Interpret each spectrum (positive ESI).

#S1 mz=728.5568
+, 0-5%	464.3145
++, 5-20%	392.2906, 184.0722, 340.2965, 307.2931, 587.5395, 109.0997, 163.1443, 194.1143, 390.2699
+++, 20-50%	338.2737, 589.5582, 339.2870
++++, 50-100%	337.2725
Composition C41H79NO7P+; not identified further. Likely class: Glycerophospholipids. Elutes at 516 s.
Annotated peaks: 109.0997 = C8H13+ | 184.0722 = C5H15NO4P+ | 337.2725 = C21H37O3+ | 339.2870 = C21H39O3+ | 340.2965 = C24H38N+ | 587.5395 = C39H71O3+

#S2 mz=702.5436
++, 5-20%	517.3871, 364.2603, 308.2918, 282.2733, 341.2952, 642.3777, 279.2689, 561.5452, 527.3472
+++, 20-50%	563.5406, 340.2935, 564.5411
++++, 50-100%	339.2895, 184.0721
Composition C39H77NO7P+; not identified further. Likely class: Glycerophospholipids. Elutes at 516 s.
Annotated peaks: 184.0721 = C5H15NO4P+ | 308.2918 = C20H38NO+

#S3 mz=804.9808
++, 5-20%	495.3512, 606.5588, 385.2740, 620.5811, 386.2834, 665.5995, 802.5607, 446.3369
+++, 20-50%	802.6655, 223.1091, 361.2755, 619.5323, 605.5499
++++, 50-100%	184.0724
No confident match or formula. Elutes at 521 s.

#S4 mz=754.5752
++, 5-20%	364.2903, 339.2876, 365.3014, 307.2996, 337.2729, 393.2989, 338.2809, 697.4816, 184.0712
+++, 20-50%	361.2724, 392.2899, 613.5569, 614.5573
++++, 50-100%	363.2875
Composition C43H81NO7P+; not identified further. Likely class: Glycerophospholipids. Elutes at 524 s.
Annotated peaks: 184.0712 = C5H15NO4P+ | 307.2996 = C21H39O+ | 337.2729 = C21H37O3+ | 339.2876 = C21H39O3+ | 361.2724 = C23H37O3+ | 363.2875 = C23H39O3+ | 365.3014 = C23H41O3+ | 393.2989 = C24H41O4+ | 614.5573 = C37H77NO3P+

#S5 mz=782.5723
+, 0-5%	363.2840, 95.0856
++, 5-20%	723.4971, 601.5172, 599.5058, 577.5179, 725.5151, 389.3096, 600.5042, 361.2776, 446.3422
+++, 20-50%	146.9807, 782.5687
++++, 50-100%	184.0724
Composition C42H82NNaO8P+; not identified further. Likely class: Glycerophospholipids. Elutes at 525 s.
Annotated peaks: 95.0856 = C7H11+ | 146.9807 = C2H5NaO4P+ | 363.2840 = C21H40NaO3+ | 577.5179 = C37H69O4+ | 782.5687 = C42H82NNaO8P+ (precursor)

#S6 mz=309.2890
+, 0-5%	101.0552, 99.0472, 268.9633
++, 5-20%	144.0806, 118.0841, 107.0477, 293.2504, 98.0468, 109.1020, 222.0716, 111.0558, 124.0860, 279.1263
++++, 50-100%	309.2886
Unknown. Elutes at 531 s.

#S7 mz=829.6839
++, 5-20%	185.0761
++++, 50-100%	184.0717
Unknown. Elutes at 532 s.

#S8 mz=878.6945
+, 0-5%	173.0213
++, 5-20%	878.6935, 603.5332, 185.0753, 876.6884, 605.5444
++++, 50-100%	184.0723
[M+H]+ of PC O-44:5, C52H96NO7P (rule-based lipid annotation). Elutes at 533 s.
Annotated peaks: 184.0723 = C5H15NO4P+ | 603.5332 = C39H71O4+ | 605.5444 = C39H73O4+

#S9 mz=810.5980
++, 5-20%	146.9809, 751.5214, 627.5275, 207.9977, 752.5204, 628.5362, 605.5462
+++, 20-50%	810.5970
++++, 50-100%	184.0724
Composition C44H86NNaO8P+; not identified further. Likely class: Glycerophospholipids. Elutes at 539 s.
Annotated peaks: 146.9809 = C2H5NaO4P+ | 207.9977 = C3H8NNaO6P+ | 751.5214 = C41H77NaO8P+ loss of C3H9N | 752.5204 = C40H76NNaO8P+ loss of C4H10 | 810.5970 = C44H86NNaO8P+ (precursor)

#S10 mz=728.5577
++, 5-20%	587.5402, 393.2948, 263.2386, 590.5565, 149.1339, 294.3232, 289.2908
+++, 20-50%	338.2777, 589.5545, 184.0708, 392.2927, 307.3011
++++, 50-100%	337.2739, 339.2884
Composition C41H79NO7P+; not identified further. Likely class: Glycerophospholipids. Elutes at 547 s.
Annotated peaks: 184.0708 = C9H12O4+• | 339.2884 = C21H39O3+ | 587.5402 = C39H71O3+ | 589.5545 = C39H73O3+

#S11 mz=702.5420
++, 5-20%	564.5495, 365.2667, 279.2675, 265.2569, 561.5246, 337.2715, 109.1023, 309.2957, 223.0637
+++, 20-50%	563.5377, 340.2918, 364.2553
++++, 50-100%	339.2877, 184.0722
Composition C39H77NO7P+; not identified further. Likely class: Glycerophospholipids. Elutes at 547 s.
Annotated peaks: 184.0722 = C5H15NO4P+ | 279.2675 = C19H35O+ | 337.2715 = C21H37O3+ | 339.2877 = C21H39O3+ | 365.2667 = C22H37O4+ | 561.5246 = C37H69O3+ | 563.5377 = C37H71O3+

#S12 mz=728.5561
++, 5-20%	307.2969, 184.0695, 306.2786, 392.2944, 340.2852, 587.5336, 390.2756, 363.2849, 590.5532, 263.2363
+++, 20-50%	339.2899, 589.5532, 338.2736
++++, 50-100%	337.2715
Composition C41H79NO7P+; not identified further. Likely class: Glycerophospholipids. Elutes at 548 s.
Annotated peaks: 263.2363 = C18H31O+ | 306.2786 = C20H36NO+ | 307.2969 = C21H39O+ | 337.2715 = C21H37O3+ | 339.2899 = C24H37N+• | 363.2849 = C23H39O3+ | 392.2944 = C27H38NO+ | 587.5336 = C39H71O3+ | 589.5532 = C39H73O3+

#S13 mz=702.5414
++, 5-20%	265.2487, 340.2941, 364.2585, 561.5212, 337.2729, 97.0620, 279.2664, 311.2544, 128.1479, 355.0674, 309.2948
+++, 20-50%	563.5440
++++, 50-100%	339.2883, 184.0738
Composition C39H77NO7P+; not identified further. Likely class: Glycerophospholipids. Elutes at 548 s.
Annotated peaks: 184.0738 = C12H10NO+ | 279.2664 = C19H35O+ | 311.2544 = C19H35O3+ | 337.2729 = C21H37O3+ | 339.2883 = C21H39O3+ | 364.2585 = C18H39NO4P+ | 561.5212 = C37H69O3+

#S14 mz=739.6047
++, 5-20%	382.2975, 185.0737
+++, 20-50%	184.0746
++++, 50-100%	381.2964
Not annotated. Elutes at 549 s.

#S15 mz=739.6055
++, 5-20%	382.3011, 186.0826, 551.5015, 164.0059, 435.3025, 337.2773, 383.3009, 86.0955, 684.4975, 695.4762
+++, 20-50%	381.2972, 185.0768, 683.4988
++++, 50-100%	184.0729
Unknown. Elutes at 551 s.

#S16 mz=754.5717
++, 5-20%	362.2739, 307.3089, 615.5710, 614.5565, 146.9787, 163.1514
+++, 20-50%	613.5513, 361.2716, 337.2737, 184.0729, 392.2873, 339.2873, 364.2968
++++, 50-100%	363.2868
Composition C43H81NO7P+; not identified further. Likely class: Glycerophospholipids. Elutes at 555 s.
Annotated peaks: 184.0729 = C5H15NO4P+ | 339.2873 = C21H39O3+ | 361.2716 = C23H37O3+ | 363.2868 = C23H39O3+ | 392.2873 = C24H40O4+• | 613.5513 = C41H73O3+ | 615.5710 = C41H75O3+

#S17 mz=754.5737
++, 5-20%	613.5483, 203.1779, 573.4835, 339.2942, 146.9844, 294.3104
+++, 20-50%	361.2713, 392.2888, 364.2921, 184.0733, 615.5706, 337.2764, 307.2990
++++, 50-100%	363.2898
Composition C43H81NO7P+; not identified further. Likely class: Glycerophospholipids. Elutes at 556 s.
Annotated peaks: 146.9844 = C4H4O4P+ | 184.0733 = C5H15NO4P+ | 203.1779 = C15H23+ | 307.2990 = C21H39O+ | 337.2764 = C24H35N+• | 361.2713 = C23H37O3+ | 392.2888 = C20H43NO4P+ | 573.4835 = C37H65O4+ | 613.5483 = C41H73O3+ | 615.5706 = C41H75O3+

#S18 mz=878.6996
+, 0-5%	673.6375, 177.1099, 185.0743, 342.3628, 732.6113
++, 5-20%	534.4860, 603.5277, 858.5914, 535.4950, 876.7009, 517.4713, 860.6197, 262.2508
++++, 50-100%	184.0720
[M+H]+ of PC O-44:5, C52H96NO7P (rule-based lipid annotation). Elutes at 566 s.
Annotated peaks: 184.0720 = C5H15NO4P+ | 262.2508 = C18H32N+ | 517.4713 = C31H66O3P+ | 534.4860 = C34H64NO3+ | 603.5277 = C39H71O4+

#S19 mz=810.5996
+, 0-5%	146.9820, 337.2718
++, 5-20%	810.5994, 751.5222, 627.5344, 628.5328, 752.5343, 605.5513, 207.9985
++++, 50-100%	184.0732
Composition C44H86NNaO8P+; not identified further. Likely class: Glycerophospholipids. Elutes at 574 s.
Annotated peaks: 337.2718 = C21H37O3+ | 627.5344 = C41H71O4+ | 628.5328 = C35H76NNaO4P+ | 751.5222 = C41H77NaO8P+ loss of C3H9N | 810.5994 = C44H86NNaO8P+ (precursor)

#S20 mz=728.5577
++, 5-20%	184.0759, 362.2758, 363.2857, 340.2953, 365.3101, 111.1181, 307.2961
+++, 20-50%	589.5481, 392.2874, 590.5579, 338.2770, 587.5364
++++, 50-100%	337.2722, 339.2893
Composition C41H79NO7P+; not identified further. Likely class: Glycerophospholipids. Elutes at 578 s.
Annotated peaks: 307.2961 = C21H39O+ | 337.2722 = C21H37O3+ | 339.2893 = C21H39O3+ | 363.2857 = C23H39O3+ | 392.2874 = C20H43NO4P+ | 587.5364 = C39H71O3+ | 589.5481 = C39H73O3+

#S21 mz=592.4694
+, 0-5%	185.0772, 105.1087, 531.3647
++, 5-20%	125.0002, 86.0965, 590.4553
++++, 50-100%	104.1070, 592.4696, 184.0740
[M+H]+ of LPC O-24:1, C32H66NO6P. Elutes at 579 s.
Annotated peaks: 86.0965 = C5H12N+ | 104.1070 = C5H14NO+ | 592.4696 = C32H67NO6P+ (precursor)

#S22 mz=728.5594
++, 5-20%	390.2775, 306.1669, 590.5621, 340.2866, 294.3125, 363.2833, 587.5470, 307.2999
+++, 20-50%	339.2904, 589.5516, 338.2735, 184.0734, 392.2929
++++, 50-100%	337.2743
Composition C41H79NO7P+; not identified further. Likely class: Glycerophospholipids. Elutes at 579 s.
Annotated peaks: 294.3125 = C20H40N+ | 306.1669 = C17H24NO4+ | 339.2904 = C24H37N+• | 390.2775 = C27H36NO+ | 392.2929 = C27H38NO+ | 587.5470 = C36H76O3P+ | 589.5516 = C39H73O3+

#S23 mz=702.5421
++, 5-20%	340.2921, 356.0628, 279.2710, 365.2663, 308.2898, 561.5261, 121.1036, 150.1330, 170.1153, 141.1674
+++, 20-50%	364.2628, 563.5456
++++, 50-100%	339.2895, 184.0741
Best ion formula, uncertain: C39H77NO7P+. Likely class: Glycerophospholipids. Elutes at 579 s.
Annotated peaks: 184.0741 = C12H10NO+ | 364.2628 = C25H34NO+

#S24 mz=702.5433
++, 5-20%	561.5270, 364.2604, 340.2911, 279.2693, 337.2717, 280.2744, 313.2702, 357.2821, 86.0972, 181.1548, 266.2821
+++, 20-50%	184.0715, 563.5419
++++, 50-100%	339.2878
Composition C39H77NO7P+; not identified further. Likely class: Glycerophospholipids. Elutes at 580 s.
Annotated peaks: 184.0715 = C5H15NO4P+ | 266.2821 = C18H36N+ | 313.2702 = C19H37O3+ | 337.2717 = C21H37O3+ | 339.2878 = C21H39O3+

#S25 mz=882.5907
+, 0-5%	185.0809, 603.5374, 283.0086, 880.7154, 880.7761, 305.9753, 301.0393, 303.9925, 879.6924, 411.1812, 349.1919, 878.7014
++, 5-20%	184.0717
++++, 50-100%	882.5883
Unknown. Elutes at 586 s.

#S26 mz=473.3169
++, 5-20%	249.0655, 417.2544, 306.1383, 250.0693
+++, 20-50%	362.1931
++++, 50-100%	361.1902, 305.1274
Likely formula C29H45O3P ([M+H]+, ion C29H46O3P+). Likely class: Benzene and substituted derivatives. Elutes at 586 s.
Chance of each structure for C29H45O3P [M+H]+: CC(C)(C)c1ccc(OP(C)(=O)Oc2ccc(C(C)(C)C)cc2C(C)(C)C)c(C(C)(C)C)c1 (0.25) | bis(2,4-ditert-butylphenyl) methyl phosphite, COP(Oc1ccc(C(C)(C)C)cc1C(C)(C)C)Oc1ccc(C(C)(C)C)cc1C(C)(C)C (0.14) | Cc1cc(C(C)(C)C)c(OP(O)Oc2ccc(C(C)(C)C)cc2C(C)(C)C)c(C(C)(C)C)c1 (0.11) | something else (0.50)
Annotated peaks: 249.0655 = C13H14O3P+ | 305.1274 = C17H22O3P+ | 361.1902 = C21H30O3P+ | 417.2544 = C25H38O3P+ loss of C4H8

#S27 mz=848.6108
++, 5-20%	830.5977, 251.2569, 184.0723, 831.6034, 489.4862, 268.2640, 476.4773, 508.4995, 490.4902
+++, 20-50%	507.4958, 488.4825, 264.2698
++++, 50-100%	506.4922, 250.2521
Likely formula C45H85NO13 ([M+H]+, ion C45H86NO13+). Likely class: Sphingolipids. Elutes at 604 s.
Annotated peaks: 184.0723 = C9H12O4+• | 250.2521 = C17H32N+ | 476.4773 = C32H62NO+ | 488.4825 = C33H62NO+ | 506.4922 = C33H64NO2+ | 830.5977 = C45H84NO12+ loss of H2O | 831.6034 = C45H85NO12+•

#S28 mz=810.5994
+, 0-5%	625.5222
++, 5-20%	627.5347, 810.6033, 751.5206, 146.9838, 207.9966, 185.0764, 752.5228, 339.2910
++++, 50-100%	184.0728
Composition C44H86NNaO8P+; not identified further. Likely class: Glycerophospholipids. Elutes at 605 s.
Annotated peaks: 146.9838 = C4H4O4P+ | 207.9966 = C3H8NNaO6P+ | 627.5347 = C41H71O4+ | 751.5206 = C41H77NaO8P+ loss of C3H9N

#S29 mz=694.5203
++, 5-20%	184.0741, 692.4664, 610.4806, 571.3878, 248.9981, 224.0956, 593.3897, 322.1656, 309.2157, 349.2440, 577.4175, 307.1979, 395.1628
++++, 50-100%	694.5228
No confident match or formula. Elutes at 607 s.

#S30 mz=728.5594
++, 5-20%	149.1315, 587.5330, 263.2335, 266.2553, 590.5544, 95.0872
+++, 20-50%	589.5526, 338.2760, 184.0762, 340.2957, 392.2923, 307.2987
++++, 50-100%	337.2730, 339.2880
Composition C41H79NO7P+; not identified further. Likely class: Glycerophospholipids. Elutes at 608 s.
Annotated peaks: 149.1315 = C11H17+ | 307.2987 = C21H39O+ | 337.2730 = C21H37O3+ | 339.2880 = C21H39O3+ | 587.5330 = C39H71O3+ | 589.5526 = C39H73O3+

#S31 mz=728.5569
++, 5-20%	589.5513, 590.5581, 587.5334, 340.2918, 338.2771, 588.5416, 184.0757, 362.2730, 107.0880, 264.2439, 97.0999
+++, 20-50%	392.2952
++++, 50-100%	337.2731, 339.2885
Composition C41H79NO7P+; not identified further. Likely class: Glycerophospholipids. Elutes at 610 s.
Annotated peaks: 97.0999 = C7H13+ | 184.0757 = C12H10NO+ | 337.2731 = C21H37O3+ | 339.2885 = C21H39O3+ | 587.5334 = C39H71O3+ | 588.5416 = C35H75NO3P+ | 589.5513 = C39H73O3+

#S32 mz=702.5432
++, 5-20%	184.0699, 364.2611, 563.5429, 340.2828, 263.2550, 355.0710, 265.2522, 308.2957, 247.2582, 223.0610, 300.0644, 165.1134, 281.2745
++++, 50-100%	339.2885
Composition C39H77NO7P+; not identified further. Likely class: Glycerophospholipids. Elutes at 610 s.
Annotated peaks: 265.2522 = C18H33O+ | 339.2885 = C21H39O3+ | 340.2828 = C20H38NO3+

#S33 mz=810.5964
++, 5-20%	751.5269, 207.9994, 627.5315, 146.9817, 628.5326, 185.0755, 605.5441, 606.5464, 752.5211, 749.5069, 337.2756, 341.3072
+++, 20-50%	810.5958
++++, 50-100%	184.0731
Composition C44H86NNaO8P+; not identified further. Likely class: Glycerophospholipids. Elutes at 610 s.
Annotated peaks: 146.9817 = C2H5NaO4P+ | 628.5326 = C35H76NNaO4P+ | 810.5958 = C44H86NNaO8P+ (precursor)

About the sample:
Species: Homo sapiens
Acquired on: maXis
Extract: ethyl acetate and methanol
Material: sputum
Clinical group: cystic fibrosis
Method: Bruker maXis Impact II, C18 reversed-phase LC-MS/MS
Data set: Longitudinal CF Sputum Samples
Keywords: Cystic Fibrosis
